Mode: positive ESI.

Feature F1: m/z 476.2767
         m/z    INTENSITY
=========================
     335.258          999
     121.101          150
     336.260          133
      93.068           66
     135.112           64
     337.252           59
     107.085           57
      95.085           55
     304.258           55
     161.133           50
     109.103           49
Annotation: lysophosphatidylethanolamine; LPE 18:3; C23H42NO7P; [M+H]+. Observed at 6.4 min.
Peak assignments: m/z 95.085 C7H11+ | m/z 107.085 C8H11+ | m/z 121.101 C9H13+ | m/z 161.133 C12H17+ | m/z 335.258 C21H35O3+

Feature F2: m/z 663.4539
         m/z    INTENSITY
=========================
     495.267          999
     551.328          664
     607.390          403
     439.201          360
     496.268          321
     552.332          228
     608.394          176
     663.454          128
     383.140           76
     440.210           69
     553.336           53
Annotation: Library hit: Tris(2,4-di-tert-butylphenyl)phosphate; C42H63O4P; [M+H]+; CC(C)(C)c1ccc(OP(=O)(Oc2ccc(C(C)(C)C)cc2C(C)(C)C)Oc2ccc(C(C)(C)C)cc2C(C)(C)C)c(C(C)(C)C)c1. Observed at 11.8 min.
Peak assignments: m/z 383.140 C22H24O4P+ | m/z 439.201 C26H32O4P+ | m/z 495.267 C30H40O4P+ | m/z 551.328 C34H48O4P+ | m/z 607.390 C38H56O4P+ | m/z 663.454 precursor

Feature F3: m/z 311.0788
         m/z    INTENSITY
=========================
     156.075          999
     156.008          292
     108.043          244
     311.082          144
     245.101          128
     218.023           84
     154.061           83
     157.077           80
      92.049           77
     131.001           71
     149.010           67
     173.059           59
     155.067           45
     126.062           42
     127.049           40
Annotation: C12H14N4O4S, seen as [M+H]+. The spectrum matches Sulfadimethoxine, COc1cc(NS(=O)(=O)c2ccc(N)cc2)nc(OC)n1 (MSI level 2). Ambiguous: Sulfadoxine (COc1ncnc(NS(=O)(=O)c2ccc(N)cc2)c1OC) fits too. Observed at 4.3 min.
Peak assignments: m/z 92.049 C6H6N+ | m/z 108.043 C6H6NO+ | m/z 127.049 C5H7N2O2+ | m/z 154.061 C6H8N3O2+ | m/z 218.023 C6H8N3O4S+ | m/z 245.101 C12H13N4O2+ | m/z 311.082 precursor

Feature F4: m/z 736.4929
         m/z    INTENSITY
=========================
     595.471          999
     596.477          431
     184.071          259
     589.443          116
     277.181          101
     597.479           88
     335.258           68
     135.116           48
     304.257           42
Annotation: Composition C41H71NO8P+; not identified further. (p = 0.99). Observed at 9.7 min.
Peak assignments: m/z 135.116 C10H15+ | m/z 277.181 C17H25O3+ | m/z 335.258 C21H35O3+ | m/z 595.471 C39H63O4+

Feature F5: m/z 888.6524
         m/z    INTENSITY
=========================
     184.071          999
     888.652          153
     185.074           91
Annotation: Composition C52H91NO8P+; not identified further. (p = 1.00). Observed at 9.3 min.
Peak assignments: m/z 184.071 C9H12O4+• | m/z 888.652 precursor

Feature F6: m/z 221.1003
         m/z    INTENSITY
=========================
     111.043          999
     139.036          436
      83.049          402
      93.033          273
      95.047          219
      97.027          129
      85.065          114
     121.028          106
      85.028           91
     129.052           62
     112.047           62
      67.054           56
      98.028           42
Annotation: Ion C9H17O6+, likely [M+H]+ of C9H16O6; structure open. (p = 0.97). Observed at 0.5 min.
Peak assignments: m/z 67.054 C5H7+ | m/z 83.049 C5H7O+ | m/z 85.028 C4H5O2+ | m/z 85.065 C5H9O+ | m/z 93.033 C6H5O+ | m/z 97.027 C5H5O2+ | m/z 111.043 C6H7O2+ | m/z 121.028 C7H5O2+

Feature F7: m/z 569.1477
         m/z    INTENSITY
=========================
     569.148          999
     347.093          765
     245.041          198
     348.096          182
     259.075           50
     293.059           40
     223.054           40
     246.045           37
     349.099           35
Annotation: Ion C23H30NaO15+, likely [M+Na]+ of C23H30O15; structure open. (p = 0.97). Observed at 2.4 min.
Structure candidates for C23H30O15 [M+Na]+, most likely first: COc1cc2ccc(=O)oc2c(OC)c1OC1OC(COC2OC(CO)C(O)C(O)C2O)C(O)C(O)C1O (0.10) | COc1cc2ccc(=O)oc2c(OC)c1OC1OC(CO)C(O)C(O)C1OC1OC(CO)C(O)C(O)C1O (in silico) (0.03) | other (0.87)
Peak assignments: m/z 245.041 C11H10NaO5+ | m/z 259.075 C18H11O2+ | m/z 347.093 C12H20NaO10+ | m/z 569.148 precursor

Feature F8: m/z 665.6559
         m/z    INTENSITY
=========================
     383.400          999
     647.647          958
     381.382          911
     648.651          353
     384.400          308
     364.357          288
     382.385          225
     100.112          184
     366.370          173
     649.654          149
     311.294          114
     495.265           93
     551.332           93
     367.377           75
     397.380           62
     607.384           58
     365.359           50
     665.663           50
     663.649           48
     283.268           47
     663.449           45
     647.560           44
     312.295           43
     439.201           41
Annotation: Ion C42H85N2O3+, likely [M+H]+ of C42H84N2O3; structure open. Likely class: Fatty Acyls. (p = 0.99). Observed at 11.3 min.
Structure candidates for C42H84N2O3 [M+H]+, most likely first: CCCCCCCCCCCCCCCCCC(=O)NCCCCCCNC(=O)CCCCCCCCCCC(O)CCCCCC (in silico) (0.19) | other (0.81)
Peak assignments: m/z 100.112 C6H14N+ | m/z 311.294 C20H39O2+ | m/z 364.357 C24H46NO+ | m/z 366.370 C24H48NO+ | m/z 381.382 C24H49N2O+ | m/z 383.400 C24H51N2O+ | m/z 397.380 C24H49N2O2+ | m/z 647.647 C42H83N2O2+

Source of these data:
Source given for the study: food metagenome
Mass spectrometer: maXis
Preparation in this study: Standard ethanol extraction of food; C18 reversed-phase UHPLC; Bruker maXis Impact qTOF, positive polarity LC-MS/MS.
Material: kiwi ripe
Extract: ethanol
Method: C18 UHPLC, positive mode, maXis Impact
Study: GFOP - Food - plate25 complex mixed
